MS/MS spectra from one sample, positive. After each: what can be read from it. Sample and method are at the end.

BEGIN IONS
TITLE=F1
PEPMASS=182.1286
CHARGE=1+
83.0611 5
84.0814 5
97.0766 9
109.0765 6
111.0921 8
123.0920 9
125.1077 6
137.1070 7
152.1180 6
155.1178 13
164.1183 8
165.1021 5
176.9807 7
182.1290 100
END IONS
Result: Ion formula C9H16N3O+; adduct and structure open. Estimated probability 0.95. Eluted at 0.5 min.
Peak formulas, by exact mass: 83.0611 C4H7N2+ (C5H9NO lost) | 84.0814 C5H10N+ (C4H6N2O lost) | 97.0766 C5H9N2+ (C4H7NO lost) | 109.0765 C6H9N2+ (C3H7NO lost) | 111.0921 C6H11N2+ (C3H5NO lost) | 123.0920 C7H11N2+ (C2H5NO lost) | 125.1077 C7H13N2+ (C2H3NO lost) | 137.1070 C8H13N2+ (CH3NO lost) | 152.1180 C8H14N3+ (CH2O lost) | 155.1178 C8H15N2O+ (HCN lost) | 164.1183 C9H14N3+ (H2O lost) | 165.1021 C9H13N2O+ (NH3 lost) | 182.1290 C9H16N3O+ (precursor)

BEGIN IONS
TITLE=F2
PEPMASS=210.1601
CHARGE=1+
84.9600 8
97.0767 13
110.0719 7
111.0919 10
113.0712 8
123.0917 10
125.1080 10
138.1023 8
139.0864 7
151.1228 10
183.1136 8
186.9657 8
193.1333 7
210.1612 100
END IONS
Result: Tentative composition C11H20N3O+. Estimated probability 0.69. Eluted at 0.5 min.
Peak formulas, by exact mass: 97.0767 C5H9N2+ | 110.0719 C5H8N3+ | 111.0919 C6H11N2+ (C5H9NO lost) | 113.0712 C5H9N2O+ (C6H11N lost) | 123.0917 C7H11N2+ (C4H9NO lost) | 125.1080 C7H13N2+ (C4H7NO lost) | 138.1023 C7H12N3+ (C4H8O lost) | 139.0864 C7H11N2O+ (C4H9N lost) | 151.1228 C9H15N2+ (C2H5NO lost) | 193.1333 C11H17N2O+ (NH3 lost) | 210.1612 C11H20N3O+ (precursor)

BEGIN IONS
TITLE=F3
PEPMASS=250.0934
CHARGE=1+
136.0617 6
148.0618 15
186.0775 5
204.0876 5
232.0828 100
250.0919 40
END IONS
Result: Ion C10H12N5O3+, likely [M+H]+ of C10H11N5O3; structure open. Estimated probability 0.97. Eluted at 0.9 min.
Peak formulas, by exact mass: 136.0617 C5H6N5+ | 148.0618 C6H6N5+ | 186.0775 C9H8N5+ (CH2O2 + H2O lost) | 204.0876 C9H10N5O+ (CH2O2 lost) | 232.0828 C10H10N5O2+ (H2O lost) | 250.0919 C10H12N5O3+ (precursor)
Candidates for C10H11N5O3 [M+H]+, with the chance of each: O=C(O)C(=CCNc1ncnc2nc[nH]c12)CO (in silico) 8% | 8,5'-Cyclo-2'-deoxyadenosine, Nc1ncnc2c1nc1n2C2CC(O)C(O2)C1O 6% | none of these 86%

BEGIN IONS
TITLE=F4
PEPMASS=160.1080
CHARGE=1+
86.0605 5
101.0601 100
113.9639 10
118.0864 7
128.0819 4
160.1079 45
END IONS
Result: Ion C6H14N3O2+, likely [M+H]+ of C6H13N3O2; structure open. Estimated probability 0.99. Eluted at 1.0 min.
Peak formulas, by exact mass: 86.0605 C4H8NO+ (C2H6N2O lost) | 101.0601 C5H9O2+ (CH5N3 lost) | 118.0864 C5H12NO2+ (CH2N2 lost) | 128.0819 C5H10N3O+ (CH4O lost) | 160.1079 C6H14N3O2+ (precursor)
Candidates for C6H13N3O2 [M+H]+, with the chance of each: Guanidinobutyric acid methyl ester, COC(=O)CCCNC(=N)N 37% | delta-guanidinovaleric acid, N=C(N)NCCCCC(=O)O 7% | none of these 56%

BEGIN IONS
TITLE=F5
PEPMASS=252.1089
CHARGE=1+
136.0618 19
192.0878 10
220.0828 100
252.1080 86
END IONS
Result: Unknown. Eluted at 1.2 min.

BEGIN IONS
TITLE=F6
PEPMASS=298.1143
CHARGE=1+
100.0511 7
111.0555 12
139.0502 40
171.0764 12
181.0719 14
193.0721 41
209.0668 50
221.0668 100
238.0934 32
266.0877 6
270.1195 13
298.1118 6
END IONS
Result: Ion formula C11H16N5O5+; adduct and structure open. Estimated probability 1.00. Eluted at 2.3 min.
Peak formulas, by exact mass: 100.0511 C3H6N3O+ | 111.0555 C5H7N2O+ | 139.0502 C6H7N2O2+ | 171.0764 C7H11N2O3+ | 181.0719 C7H9N4O2+ | 193.0721 C8H9N4O2+ | 209.0668 C8H9N4O3+ (C3H7NO2 lost) | 221.0668 C9H9N4O3+ (C2H7NO2 lost) | 238.0934 C9H12N5O3+ (C2H4O2 lost) | 266.0877 C10H12N5O4+ (CH4O lost) | 270.1195 C10H16N5O4+ (CO lost) | 298.1118 C11H16N5O5+ (precursor)

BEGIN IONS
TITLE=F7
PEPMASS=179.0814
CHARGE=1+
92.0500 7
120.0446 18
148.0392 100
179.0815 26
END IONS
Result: Ion formula C9H11N2O2+; adduct and structure open. Estimated probability 1.00. Eluted at 2.6 min.
Peak formulas, by exact mass: 92.0500 C6H6N+ (C3H5NO2 lost) | 120.0446 C7H6NO+ (C2H5NO lost) | 148.0392 C8H6NO2+ (CH5N lost) | 179.0815 C9H11N2O2+ (precursor)

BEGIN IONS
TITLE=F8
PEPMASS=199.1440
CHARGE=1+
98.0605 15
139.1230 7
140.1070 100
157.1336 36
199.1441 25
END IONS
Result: Ion formula C10H19N2O2+; adduct and structure open. Estimated probability 1.00. Eluted at 2.9 min.
Peak formulas, by exact mass: 98.0605 C5H8NO+ | 139.1230 C8H15N2+ (C2H4O2 lost) | 140.1070 C8H14NO+ (C2H5NO lost) | 157.1336 C8H17N2O+ (C2H2O lost) | 199.1441 C10H19N2O2+ (precursor)

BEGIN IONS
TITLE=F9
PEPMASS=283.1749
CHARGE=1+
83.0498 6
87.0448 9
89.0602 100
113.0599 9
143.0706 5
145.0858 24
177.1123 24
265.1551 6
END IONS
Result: Ion C12H27O7+, likely [M+H]+ of C12H26O7; structure open. Estimated probability 0.98. Eluted at 2.9 min.
Peak formulas, by exact mass: 83.0498 C5H7O+ | 87.0448 C4H7O2+ | 89.0602 C4H9O2+ | 113.0599 C6H9O2+ | 143.0706 C7H11O3+ | 145.0858 C7H13O3+ | 177.1123 C8H17O4+
Candidates for C12H26O7 [M+H]+, with the chance of each: COC(CO)COCC(COCC(CO)OC)OC 18% | COCC(O)COCC(COCC(O)COC)OC (in silico) 5% | COCC(O)COCC(COC)OCC(O)COC (in silico) 3% | none of these 74%

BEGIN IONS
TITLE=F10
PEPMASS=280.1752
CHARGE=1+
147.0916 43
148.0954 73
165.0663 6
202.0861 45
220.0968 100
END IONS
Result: Unknown. Eluted at 3.3 min.

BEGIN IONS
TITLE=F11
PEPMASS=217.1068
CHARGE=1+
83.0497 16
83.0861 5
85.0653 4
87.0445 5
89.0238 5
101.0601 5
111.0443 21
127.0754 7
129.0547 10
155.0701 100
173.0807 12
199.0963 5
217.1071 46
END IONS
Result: Ion C10H17O5+, likely [M+H]+ of C10H16O5; structure open. Estimated probability 0.88. Eluted at 3.3 min.
Peak formulas, by exact mass: 83.0497 C5H7O+ | 83.0861 C6H11+ | 85.0653 C5H9O+ | 87.0445 C4H7O2+ | 89.0238 C3H5O3+ | 101.0601 C5H9O2+ | 111.0443 C6H7O2+ | 127.0754 C7H11O2+ (C3H6O3 lost) | 129.0547 C6H9O3+ (C4H8O2 lost) | 155.0701 C8H11O3+ (C2H6O2 lost) | 173.0807 C8H13O4+ (C2H4O lost) | 199.0963 C10H15O4+ (H2O lost) | 217.1071 C10H17O5+ (precursor)
Candidates, with the chance of each: Lactone G (AA-DEG), O=C1CCCCC(=O)OCCOCCO1 as [M+H]+ 30% | bis(2-hydroxyethyl) hexanedioate, O=C(CCCCC(=O)OCCO)OCCO as [M+H-H2O]+ 14% | none of these 56%

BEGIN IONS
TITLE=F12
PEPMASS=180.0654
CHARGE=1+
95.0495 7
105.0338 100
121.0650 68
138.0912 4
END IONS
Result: Ion formula C9H10NO3+; adduct and structure open. Estimated probability 1.00. Eluted at 3.4 min.
Peak formulas, by exact mass: 95.0495 C6H7O+ (C3H3NO2 lost) | 105.0338 C7H5O+ (C2H5NO2 lost) | 121.0650 C8H9O+ (CHNO2 lost)

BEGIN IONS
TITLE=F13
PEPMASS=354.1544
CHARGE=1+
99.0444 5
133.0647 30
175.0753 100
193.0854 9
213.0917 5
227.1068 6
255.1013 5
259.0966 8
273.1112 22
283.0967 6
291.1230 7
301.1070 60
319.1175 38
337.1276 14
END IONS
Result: Ion formula C17H24NO7+; adduct and structure open. Estimated probability 1.00. Eluted at 3.4 min.
Peak formulas, by exact mass: 99.0444 C5H7O2+ | 133.0647 C9H9O+ | 175.0753 C11H11O2+ | 193.0854 C11H13O3+ | 213.0917 C14H13O2+ | 227.1068 C15H15O2+ | 255.1013 C16H15O3+ (CH9NO4 lost) | 259.0966 C15H15O4+ (C2H9NO3 lost) | 283.0967 C17H15O4+ (H9NO3 lost) | 291.1230 C16H19O5+ (CH5NO2 lost) | 301.1070 C17H17O5+ (2 H2O + NH3 lost) | 319.1175 C17H19O6+ (H2O + NH3 lost) | 337.1276 C17H21O7+ (NH3 lost)

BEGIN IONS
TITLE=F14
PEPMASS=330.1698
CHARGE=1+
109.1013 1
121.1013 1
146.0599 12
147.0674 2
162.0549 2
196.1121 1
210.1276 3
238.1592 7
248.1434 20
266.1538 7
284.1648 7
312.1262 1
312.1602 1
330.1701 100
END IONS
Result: Ion C19H24NO4+, likely [M+H]+ of C19H23NO4; structure open. Estimated probability 0.83. Eluted at 3.4 min.
Peak formulas, by exact mass: 109.1013 C8H13+ | 121.1013 C9H13+ | 146.0599 C9H8NO+ | 147.0674 C9H9NO+• | 162.0549 C9H8NO2+ | 196.1121 C14H14N+ | 210.1276 C15H16N+ | 238.1592 C17H20N+ (C2H4O4 lost) | 248.1434 C18H18N+ (CH6O4 lost) | 266.1538 C18H20NO+ (CH2O2 + H2O lost) | 284.1648 C18H22NO2+ (CH2O2 lost) | 312.1602 C19H22NO3+ (H2O lost) | 330.1701 C19H24NO4+ (precursor)

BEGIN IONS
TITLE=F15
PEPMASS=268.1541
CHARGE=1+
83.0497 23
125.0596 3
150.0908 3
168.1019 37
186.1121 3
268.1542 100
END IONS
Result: Ion formula C14H22NO4+; adduct and structure open. Estimated probability 1.00. Eluted at 3.5 min.
Peak formulas, by exact mass: 83.0497 C5H7O+ | 125.0596 C7H9O2+ | 150.0908 C9H12NO+ | 168.1019 C9H14NO2+ | 186.1121 C9H16NO3+ (C5H6O lost) | 268.1542 C14H22NO4+ (precursor)

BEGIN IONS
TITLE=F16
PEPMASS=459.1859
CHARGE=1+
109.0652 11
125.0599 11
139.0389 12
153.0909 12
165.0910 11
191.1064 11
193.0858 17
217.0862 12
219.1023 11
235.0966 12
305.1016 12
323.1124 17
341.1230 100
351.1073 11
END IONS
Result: Tentative composition C21H31O11+. Estimated probability 0.81. Eluted at 3.6 min.
Peak formulas, by exact mass: 109.0652 C7H9O+ | 125.0599 C7H9O2+ | 139.0389 C7H7O3+ | 153.0909 C9H13O2+ | 165.0910 C10H13O2+ | 191.1064 C12H15O2+ | 193.0858 C11H13O3+ | 217.0862 C13H13O3+ | 219.1023 C13H15O3+ | 235.0966 C13H15O4+ | 323.1124 C16H19O7+ | 341.1230 C16H21O8+

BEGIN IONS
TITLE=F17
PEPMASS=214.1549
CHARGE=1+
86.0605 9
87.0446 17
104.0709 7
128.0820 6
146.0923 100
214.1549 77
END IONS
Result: Ion C10H20N3O2+, likely [M+H]+ of C10H19N3O2; structure open. Estimated probability 0.99. Eluted at 3.7 min.
Peak formulas, by exact mass: 86.0605 C4H8NO+ | 87.0446 C4H7O2+ | 104.0709 C4H10NO2+ | 128.0820 C5H10N3O+ (C5H10O lost) | 146.0923 C5H12N3O2+ (C5H8 lost) | 214.1549 C10H20N3O2+ (precursor)
Candidates for C10H19N3O2 [M+H]+, with the chance of each: CC(C)=CCNC(N)=NCCCC(=O)O 21% | N-(3-carboxypropyl)-N-(3-methyl-2-butenyl) guanidine, CC(C)=CCN(CCCC(=O)O)C(=N)N 10% | CC(C)=CCOC(=O)CCCN=C(N)N (in silico) 6% | none of these 63%

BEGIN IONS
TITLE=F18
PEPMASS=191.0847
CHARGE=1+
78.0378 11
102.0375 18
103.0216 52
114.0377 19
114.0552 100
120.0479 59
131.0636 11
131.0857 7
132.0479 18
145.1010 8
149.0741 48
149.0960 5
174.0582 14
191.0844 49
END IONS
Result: Ion C7H15N2O2S+, likely [M+H]+ of C7H14N2O2S; structure open. Class: Carboxylic acids and derivatives. Estimated probability 0.89. Eluted at 3.8 min.
Peak formulas, by exact mass: 78.0378 C2H8NS+ | 102.0375 C4H8NS+ (C3H7NO2 lost) | 103.0216 C4H7OS+ (C3H8N2O lost) | 114.0377 C5H8NS+ (C2H7NO2 lost) | 114.0552 C5H8NO2+ (C2H7NS lost) | 120.0479 C4H10NOS+ (C3H5NO lost) | 131.0636 C5H11N2S+ (C2H4O2 lost) | 132.0479 C5H10NOS+ (C2H5NO lost) | 149.0741 C5H13N2OS+ (C2H2O lost) | 174.0582 C7H12NO2S+ (NH3 lost) | 191.0844 C7H15N2O2S+ (precursor)
Candidates for C7H14N2O2S [M+H]+, with the chance of each: S-[2-(3-aminopropanoylamino)ethyl] ethanethioate, CC(=O)SCCNC(=O)CCN 38% | CC(=O)NCCC(=O)SCCN (in silico) 4% | none of these 58%

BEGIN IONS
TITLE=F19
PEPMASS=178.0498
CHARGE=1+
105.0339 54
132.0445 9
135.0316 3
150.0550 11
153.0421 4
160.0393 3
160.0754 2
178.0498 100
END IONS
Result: Ion C9H8NO3+, likely [M+H]+ of C9H7NO3; structure open. Estimated probability 0.75. Eluted at 3.8 min.
Peak formulas, by exact mass: 105.0339 C7H5O+ (C2H3NO2 lost) | 132.0445 C8H6NO+ (CH2O2 lost) | 150.0550 C8H8NO2+ (CO lost) | 160.0393 C9H6NO2+ (H2O lost) | 178.0498 C9H8NO3+ (precursor)

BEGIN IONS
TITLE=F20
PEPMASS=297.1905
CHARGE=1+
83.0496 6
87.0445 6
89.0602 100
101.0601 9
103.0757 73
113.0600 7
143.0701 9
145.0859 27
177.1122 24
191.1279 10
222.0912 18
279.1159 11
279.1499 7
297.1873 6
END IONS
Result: Ion C13H29O7+, likely [M+H]+ of C13H28O7; structure open. Estimated probability 0.93. Eluted at 3.9 min.
Peak formulas, by exact mass: 83.0496 C5H7O+ | 87.0445 C4H7O2+ | 89.0602 C4H9O2+ | 101.0601 C5H9O2+ | 103.0757 C5H11O2+ | 113.0600 C6H9O2+ | 143.0701 C7H11O3+ | 145.0859 C7H13O3+ | 177.1122 C8H17O4+ | 191.1279 C9H19O4+

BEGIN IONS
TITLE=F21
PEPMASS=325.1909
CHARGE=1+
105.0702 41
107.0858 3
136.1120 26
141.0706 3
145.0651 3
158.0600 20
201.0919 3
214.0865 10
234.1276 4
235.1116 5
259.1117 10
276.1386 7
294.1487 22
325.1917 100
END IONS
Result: Ion formula C20H25N2O2+; adduct and structure open. Estimated probability 0.99. Eluted at 3.9 min.
Peak formulas, by exact mass: 105.0702 C8H9+ | 107.0858 C8H11+ | 136.1120 C9H14N+ | 141.0706 C11H9+ | 145.0651 C10H9O+ | 158.0600 C10H8NO+ | 201.0919 C13H13O2+ | 214.0865 C13H12NO2+ | 234.1276 C17H16N+ (C3H9NO2 lost) | 235.1116 C17H15O+ (C3H10N2O lost) | 276.1386 C19H18NO+ (CH7NO lost) | 294.1487 C19H20NO2+ (CH5N lost) | 325.1917 C20H25N2O2+ (precursor)

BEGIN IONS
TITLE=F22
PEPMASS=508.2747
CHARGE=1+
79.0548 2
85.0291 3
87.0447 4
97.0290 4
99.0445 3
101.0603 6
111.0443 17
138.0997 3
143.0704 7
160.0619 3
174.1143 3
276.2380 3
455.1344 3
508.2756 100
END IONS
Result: Ion formula C23H42NO11+; adduct and structure open. Estimated probability 0.93. Eluted at 4.0 min.
Peak formulas, by exact mass: 79.0548 C6H7+ | 85.0291 C4H5O2+ | 87.0447 C4H7O2+ | 97.0290 C5H5O2+ | 99.0445 C5H7O2+ | 101.0603 C5H9O2+ | 111.0443 C6H7O2+ | 143.0704 C7H11O3+ | 508.2756 C23H42NO11+ (precursor)

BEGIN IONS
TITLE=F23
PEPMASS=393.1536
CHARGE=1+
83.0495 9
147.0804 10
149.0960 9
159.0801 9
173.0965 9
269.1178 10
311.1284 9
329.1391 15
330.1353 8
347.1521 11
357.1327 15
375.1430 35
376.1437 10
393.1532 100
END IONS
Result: Ion C20H25O8+, likely [M+H]+ of C20H24O8; structure open. Estimated probability 0.92. Eluted at 4.1 min.
Peak formulas, by exact mass: 83.0495 C5H7O+ | 147.0804 C10H11O+ | 149.0960 C10H13O+ | 159.0801 C11H11O+ | 173.0965 C12H13O+ | 269.1178 C17H17O3+ | 311.1284 C19H19O4+ (CH6O4 lost) | 329.1391 C19H21O5+ (CH2O2 + H2O lost) | 357.1327 C20H21O6+ (2 H2O lost) | 375.1430 C20H23O7+ (H2O lost) | 393.1532 C20H25O8+ (precursor)
Candidates for C20H24O8 [M+H]+, with the chance of each: CC1=CC(=O)C(O)C2(C)C1CC1OC(=O)CC3C4(CO4)C(O)C4(O)COC13C42 7% | CC1=CC(=O)C(O)C2(C)C1C(O)C1OC(=O)CC3C(C)C4(O)C(=O)OCC31C42 4% | CC1=CC(=O)C(O)C2(C)C1CC1OC(=O)C(C)C(CC(=O)O)C13COC(=O)C23 4% | none of these 85%

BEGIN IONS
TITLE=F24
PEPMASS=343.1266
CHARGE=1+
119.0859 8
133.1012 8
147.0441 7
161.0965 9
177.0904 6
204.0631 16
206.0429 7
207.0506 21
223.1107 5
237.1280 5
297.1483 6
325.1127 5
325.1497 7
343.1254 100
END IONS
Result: Ion formula C16H20N2NaO5+; adduct and structure open. Another ion of the same compound would help confirm this. Estimated probability 0.92. Eluted at 4.3 min.
Peak formulas, by exact mass: 119.0859 C9H11+ | 133.1012 C10H13+ | 147.0441 C9H7O2+ | 161.0965 C11H13O+ | 177.0904 C11H13O2+ | 204.0631 C9H11NNaO3+ | 206.0429 C8H9NNaO4+ | 207.0506 C8H10NNaO4+• | 223.1107 C14H16NaO+ | 343.1254 C16H20N2NaO5+ (precursor)

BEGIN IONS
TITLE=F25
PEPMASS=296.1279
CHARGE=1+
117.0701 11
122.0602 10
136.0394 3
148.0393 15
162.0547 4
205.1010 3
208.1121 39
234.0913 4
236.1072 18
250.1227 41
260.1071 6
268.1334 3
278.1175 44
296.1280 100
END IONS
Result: Ion formula C18H18NO3+; adduct and structure open. Estimated probability 0.99. Eluted at 4.4 min.
Peak formulas, by exact mass: 117.0701 C9H9+ | 122.0602 C7H8NO+ | 136.0394 C7H6NO2+ | 148.0393 C8H6NO2+ | 162.0547 C9H8NO2+ | 205.1010 C16H13+ (C2H5NO3 lost) | 208.1121 C15H14N+ (C3H4O3 lost) | 234.0913 C16H12NO+ (C2H6O2 lost) | 236.1072 C16H14NO+ (C2H4O2 lost) | 250.1227 C17H16NO+ (CH2O2 lost) | 260.1071 C18H14NO+ (2 H2O lost) | 268.1334 C17H18NO2+ (CO lost) | 278.1175 C18H16NO2+ (H2O lost) | 296.1280 C18H18NO3+ (precursor)

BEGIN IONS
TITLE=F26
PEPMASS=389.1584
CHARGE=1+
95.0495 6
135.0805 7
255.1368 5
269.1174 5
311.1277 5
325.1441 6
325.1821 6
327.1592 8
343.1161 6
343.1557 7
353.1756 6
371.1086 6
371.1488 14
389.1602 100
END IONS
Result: Ion formula C21H25O7+; adduct and structure open. Estimated probability 0.90. Eluted at 4.4 min.
Peak formulas, by exact mass: 95.0495 C6H7O+ | 135.0805 C9H11O+ | 269.1174 C17H17O3+ | 311.1277 C19H19O4+ (C2H6O3 lost) | 325.1441 C20H21O4+ (CH2O2 + H2O lost) | 327.1592 C20H23O4+ (CH2O3 lost) | 343.1557 C20H23O5+ (CH2O2 lost) | 371.1488 C21H23O6+ (H2O lost) | 389.1602 C21H25O7+ (precursor)
Candidates for C21H24O7 [M+H]+, with the chance of each: 11,12-Epoxypukalide, C=C(C)C1CCC23OC2C(CC2(C)OC2c2cc(C(=O)OC)c(o2)C1)OC3=O 6% | COC1=CC(=O)C2CC3OC(=O)CC4C(C)=C(OC)C(=O)C(C2(C)C1=O)C34C 4% | none of these 90%

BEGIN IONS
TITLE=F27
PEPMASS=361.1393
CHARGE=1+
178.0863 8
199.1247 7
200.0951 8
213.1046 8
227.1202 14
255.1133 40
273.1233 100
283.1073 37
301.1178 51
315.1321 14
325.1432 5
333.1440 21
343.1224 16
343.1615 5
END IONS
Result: Ion C18H21N2O6+, likely [M+H]+ of C18H20N2O6; structure open. Estimated probability 0.95. Eluted at 4.4 min.
Peak formulas, by exact mass: 178.0863 C10H12NO2+ | 255.1133 C15H15N2O2+ | 273.1233 C15H17N2O3+ (C3H4O3 lost) | 283.1073 C16H15N2O3+ (C2H6O3 lost) | 301.1178 C16H17N2O4+ (C2H4O2 lost) | 333.1440 C17H21N2O5+ (CO lost)
Candidates for C18H20N2O6 [M+H]+, with the chance of each: CC1=C(CCC(=O)O)C(=Cc2[nH]c(C=O)c(C)c2CCC(=O)O)NC1=O (in silico) 9% | Cc1c(-c2[nH]c(C=O)c(CCC(=O)O)c2C)[nH]c(C=O)c1CCC(=O)O (in silico) 3% | Cc1c(C=O)[nH]c(-c2[nH]c(C=O)c(C)c2CCC(=O)O)c1CCC(=O)O (in silico) 3% | none of these 85%

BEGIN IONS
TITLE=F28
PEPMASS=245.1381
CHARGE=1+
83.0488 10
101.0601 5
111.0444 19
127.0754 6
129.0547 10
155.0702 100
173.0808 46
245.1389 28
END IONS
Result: Ion formula C12H21O5+; adduct and structure open. Estimated probability 0.96. Eluted at 4.5 min.
Peak formulas, by exact mass: 83.0488 C5H7O+ | 101.0601 C5H9O2+ | 111.0444 C6H7O2+ | 127.0754 C7H11O2+ | 129.0547 C6H9O3+ | 155.0702 C8H11O3+ (C4H10O2 lost) | 173.0808 C8H13O4+ (C4H8O lost) | 245.1389 C12H21O5+ (precursor)

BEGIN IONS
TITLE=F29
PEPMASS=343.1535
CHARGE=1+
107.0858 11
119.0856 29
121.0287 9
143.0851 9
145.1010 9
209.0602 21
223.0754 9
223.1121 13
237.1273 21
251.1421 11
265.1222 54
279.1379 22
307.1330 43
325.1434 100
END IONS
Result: Ion formula C20H23O5+; adduct and structure open. Estimated probability 1.00. Eluted at 4.5 min.
Peak formulas, by exact mass: 107.0858 C8H11+ | 119.0856 C9H11+ | 121.0287 C7H5O2+ | 143.0851 C11H11+ | 145.1010 C11H13+ | 209.0602 C14H9O2+ | 223.0754 C15H11O2+ | 223.1121 C16H15O+ | 237.1273 C17H17O+ | 265.1222 C18H17O2+ (C2H6O3 lost) | 279.1379 C19H19O2+ (CH2O2 + H2O lost) | 307.1330 C20H19O3+ (2 H2O lost) | 325.1434 C20H21O4+ (H2O lost)

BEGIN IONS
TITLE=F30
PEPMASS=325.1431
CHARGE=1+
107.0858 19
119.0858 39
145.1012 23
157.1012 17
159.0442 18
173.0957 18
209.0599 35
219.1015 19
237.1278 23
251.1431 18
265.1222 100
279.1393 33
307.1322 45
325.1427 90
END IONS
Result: Ion formula C20H21O4+; adduct and structure open. Estimated probability 1.00. Eluted at 4.5 min.
Peak formulas, by exact mass: 107.0858 C8H11+ | 119.0858 C9H11+ | 145.1012 C11H13+ | 157.1012 C12H13+ | 159.0442 C10H7O2+ | 173.0957 C12H13O+ | 209.0599 C14H9O2+ | 219.1015 C13H15O3+ | 237.1278 C17H17O+ (C3H4O3 lost) | 251.1431 C18H19O+ (C2H2O3 lost) | 265.1222 C18H17O2+ (C2H4O2 lost) | 279.1393 C19H19O2+ (CH2O2 lost) | 307.1322 C20H19O3+ (H2O lost) | 325.1427 C20H21O4+ (precursor)

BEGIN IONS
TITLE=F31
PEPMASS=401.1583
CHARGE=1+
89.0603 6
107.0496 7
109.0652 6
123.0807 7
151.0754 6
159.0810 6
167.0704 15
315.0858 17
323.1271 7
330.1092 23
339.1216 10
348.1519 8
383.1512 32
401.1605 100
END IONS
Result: Tentative composition C22H25O7+. Estimated probability 0.90. Eluted at 4.6 min.
Peak formulas, by exact mass: 89.0603 C4H9O2+ | 107.0496 C7H7O+ | 109.0652 C7H9O+ | 123.0807 C8H11O+ | 151.0754 C9H11O2+ | 159.0810 C11H11O+ | 167.0704 C9H11O3+ | 315.0858 C17H15O6+ (C5H10O lost) | 323.1271 C20H19O4+ (C2H6O3 lost) | 330.1092 C18H18O6+• | 383.1512 C22H23O6+ (H2O lost) | 401.1605 C22H25O7+ (precursor)

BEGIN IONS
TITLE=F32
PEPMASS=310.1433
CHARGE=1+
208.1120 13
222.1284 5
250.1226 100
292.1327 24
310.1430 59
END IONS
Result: Ion C19H20NO3+, likely [M+H]+ of C19H19NO3; structure open. Estimated probability 0.73. Eluted at 4.6 min.
Peak formulas, by exact mass: 208.1120 C15H14N+ | 222.1284 C16H16N+ (C3H4O3 lost) | 250.1226 C17H16NO+ (C2H4O2 lost) | 292.1327 C19H18NO2+ (H2O lost) | 310.1430 C19H20NO3+ (precursor)

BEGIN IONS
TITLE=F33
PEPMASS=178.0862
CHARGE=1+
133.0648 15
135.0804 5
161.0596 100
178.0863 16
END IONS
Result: Ion formula C10H12NO2+; adduct and structure open. Estimated probability 0.99. Eluted at 4.7 min.
Peak formulas, by exact mass: 133.0648 C9H9O+ (CH3NO lost) | 135.0804 C9H11O+ (HNCO lost) | 161.0596 C10H9O2+ (NH3 lost) | 178.0863 C10H12NO2+ (precursor)

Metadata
Source given for the study: environmental samples
Acquired on: Q Exactive
Preparation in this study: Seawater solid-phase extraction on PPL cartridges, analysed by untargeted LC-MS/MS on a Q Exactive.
Extract: PPL solid-phase extraction
Material: coastal sea water DOM
Title: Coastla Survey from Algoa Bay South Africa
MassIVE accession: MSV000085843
